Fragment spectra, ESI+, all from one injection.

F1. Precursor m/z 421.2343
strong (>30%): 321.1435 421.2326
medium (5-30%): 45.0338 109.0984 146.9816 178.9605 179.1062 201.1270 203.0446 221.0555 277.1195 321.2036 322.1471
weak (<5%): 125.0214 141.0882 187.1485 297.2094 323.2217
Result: [M+Na]+ of C18H39O7P. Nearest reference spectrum Tri(butoxyethyl)phosphate, CCCCOCCOP(=O)(OCCOCCCC)OCCOCCCC; the fit is partial, so an isomer is as likely. Elutes at 7.4 min.
Fragment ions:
  m/z 421.2326 C18H39NaO7P+ precursor
  m/z 321.1435 C12H27NaO6P+
  m/z 221.0555 C6H15NaO5P+
  m/z 203.0446 C6H13NaO4P+
  m/z 146.9816 C2H5NaO4P+
  m/z 141.0882 C6H14NaO2+

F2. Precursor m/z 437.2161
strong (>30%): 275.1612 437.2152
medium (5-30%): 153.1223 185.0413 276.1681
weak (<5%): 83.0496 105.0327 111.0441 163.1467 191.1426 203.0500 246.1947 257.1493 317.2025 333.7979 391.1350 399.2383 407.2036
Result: C21H34NaO8+; most likely C21H34O8 as [M+Na]+. No structure assigned. (p = 0.93). Elutes at 5.9 min.
Fragment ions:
  m/z 437.2152 C21H34NaO8+ precursor
  m/z 275.1612 C15H24NaO3+
  m/z 191.1426 C13H19O+
  m/z 83.0496 C5H7O+

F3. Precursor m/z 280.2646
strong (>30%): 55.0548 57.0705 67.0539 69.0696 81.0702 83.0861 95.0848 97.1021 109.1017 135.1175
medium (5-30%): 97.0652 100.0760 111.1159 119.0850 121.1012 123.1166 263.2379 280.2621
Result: Composition C18H34NO+; not identified further. (p = 1.00). Elutes at 8.0 min.
Fragment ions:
  m/z 280.2621 C18H34NO+ precursor
  m/z 263.2379 C18H31O+ (loss of NH3)
  m/z 135.1175 C10H15+
  m/z 123.1166 C9H15+
  m/z 121.1012 C9H13+
  m/z 119.0850 C9H11+
  m/z 109.1017 C8H13+
  m/z 100.0760 C5H10NO+
  m/z 97.1021 C7H13+
  m/z 97.0652 C6H9O+
  m/z 95.0848 C7H11+
  m/z 83.0861 C6H11+
  m/z 81.0702 C6H9+
  m/z 69.0696 C5H9+
  m/z 67.0539 C5H7+
  m/z 57.0705 C4H9+
  m/z 55.0548 C4H7+

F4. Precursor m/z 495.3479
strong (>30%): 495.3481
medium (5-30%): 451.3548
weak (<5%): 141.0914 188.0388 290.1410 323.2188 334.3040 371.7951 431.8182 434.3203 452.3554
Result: C30H48NaO4+; most likely C30H48O4 as [M+Na]+. No structure assigned. (p = 0.90). Elutes at 7.6 min.
Chance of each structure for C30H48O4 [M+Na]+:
  Hederagenin, CC1(C)CCC2(C(=O)O)CCC3(C)C(=CCC4C5(C)CCC(O)C(C)(CO)C5CCC43C)C2C1 49%
  Maslinic acid, CC1(C)CCC2(C(=O)O)CCC3(C)C(=CCC4C5(C)CC(O)C(O)C(C)(C)C5CCC43C)C2C1 11%
  Echinocystic acid, CC1(C)CCC2(C(=O)O)C(O)CC3(C)C(=CCC4C5(C)CCC(O)C(C)(C)C5CCC43C)C2C1 11%
  none of these 29%
Fragment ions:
  m/z 495.3481 C30H48NaO4+ precursor
  m/z 451.3548 C29H48NaO2+ (loss of CO2)

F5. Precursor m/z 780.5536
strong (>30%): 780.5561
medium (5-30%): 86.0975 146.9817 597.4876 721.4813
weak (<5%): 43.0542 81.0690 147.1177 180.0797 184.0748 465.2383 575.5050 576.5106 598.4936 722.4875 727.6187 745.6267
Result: C42H80NNaO8P+; most likely C42H80NO8P as [M+Na]+. No structure assigned. (p = 0.97). Elutes at 8.5 min.
Fragment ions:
  m/z 780.5561 C42H80NNaO8P+ precursor
  m/z 721.4813 C39H71NaO8P+ (loss of C3H9N)
  m/z 465.2383 C23H39NaO6P+
  m/z 147.1177 C11H15+
  m/z 146.9817 C2H5NaO4P+
  m/z 86.0975 C5H12N+

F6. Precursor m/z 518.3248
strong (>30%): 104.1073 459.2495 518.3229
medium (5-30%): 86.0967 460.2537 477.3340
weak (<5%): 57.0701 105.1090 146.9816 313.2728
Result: LPC 16:0, C24H50NO7P, [M+Na]+ (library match). Elutes at 7.9 min.
Fragment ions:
  m/z 518.3229 C24H50NNaO7P+ precursor
  m/z 459.2495 C21H41NaO7P+ (loss of C3H9N)
  m/z 313.2728 C19H37O3+
  m/z 146.9816 C2H5NaO4P+
  m/z 104.1073 C5H14NO+
  m/z 86.0967 C5H12N+

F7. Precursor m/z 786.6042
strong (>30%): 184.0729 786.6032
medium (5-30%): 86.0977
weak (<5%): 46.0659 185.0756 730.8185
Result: PC 36:2, C44H84NO8P, [M+H]+; phosphatidylcholine by its class-specific fragments. Elutes at 8.7 min.
Fragment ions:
  m/z 786.6032 C44H85NO8P+ precursor
  m/z 184.0729 C5H15NO4P+

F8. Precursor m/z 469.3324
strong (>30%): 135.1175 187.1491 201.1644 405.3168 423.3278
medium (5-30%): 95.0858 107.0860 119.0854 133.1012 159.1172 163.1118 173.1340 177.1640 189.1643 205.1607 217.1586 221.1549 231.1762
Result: Composition C30H45O4+; not identified further. Likely class: Prenol lipids. (p = 1.00). Elutes at 7.2 min.
Fragment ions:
  m/z 423.3278 C29H43O2+ (loss of CH2O2)
  m/z 405.3168 C29H41O+ (loss of CH2O2 + H2O)
  m/z 231.1762 C16H23O+
  m/z 221.1549 C14H21O2+
  m/z 217.1586 C15H21O+
  m/z 201.1644 C15H21+
  m/z 189.1643 C14H21+
  m/z 187.1491 C14H19+
  m/z 177.1640 C13H21+
  m/z 163.1118 C11H15O+
  m/z 159.1172 C12H15+
  m/z 135.1175 C10H15+
  m/z 133.1012 C10H13+
  m/z 119.0854 C9H11+
  m/z 107.0860 C8H11+
  m/z 95.0858 C7H11+

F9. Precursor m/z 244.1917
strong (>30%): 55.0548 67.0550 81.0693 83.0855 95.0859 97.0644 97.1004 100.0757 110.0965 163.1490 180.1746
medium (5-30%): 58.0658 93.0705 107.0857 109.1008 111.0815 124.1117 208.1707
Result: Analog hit: Brassylic acid | O=C(O)CCCCCCCCCCCC(=O)O | [M+H]+ | delta -0.9840 | +HN -O. 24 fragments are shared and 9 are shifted. So [M+H]+ of C13H25NO3. Reads as O replaced by NH (such as acid to amide). The formula is firmer than the structure. Elutes at 5.9 min.
Fragment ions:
  m/z 208.1707 C13H22NO+ (loss of 2 H2O)
  m/z 180.1746 C12H22N+ (loss of CH2O2 + H2O)
  m/z 163.1490 C12H19+ (loss of CH7NO3)
  m/z 124.1117 C8H14N+
  m/z 111.0815 C7H11O+
  m/z 110.0965 C7H12N+
  m/z 109.1008 C8H13+
  m/z 107.0857 C8H11+
  m/z 100.0757 C5H10NO+
  m/z 97.1004 C7H13+
  m/z 97.0644 C6H9O+
  m/z 95.0859 C7H11+
  m/z 93.0705 C7H9+
  m/z 83.0855 C6H11+
  m/z 81.0693 C6H9+
  m/z 67.0550 C5H7+
  m/z 55.0548 C4H7+

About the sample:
Method: positive ESI, C18, iterative data-dependent MS/MS, collision energy 20 eV
Run type: pooled QC
Data set: Apple Fruit Methanolic Extraction of Metabolites - Data Dependent LC-MSMS
Tags: apple, methanol, fruit, food, metabolomics
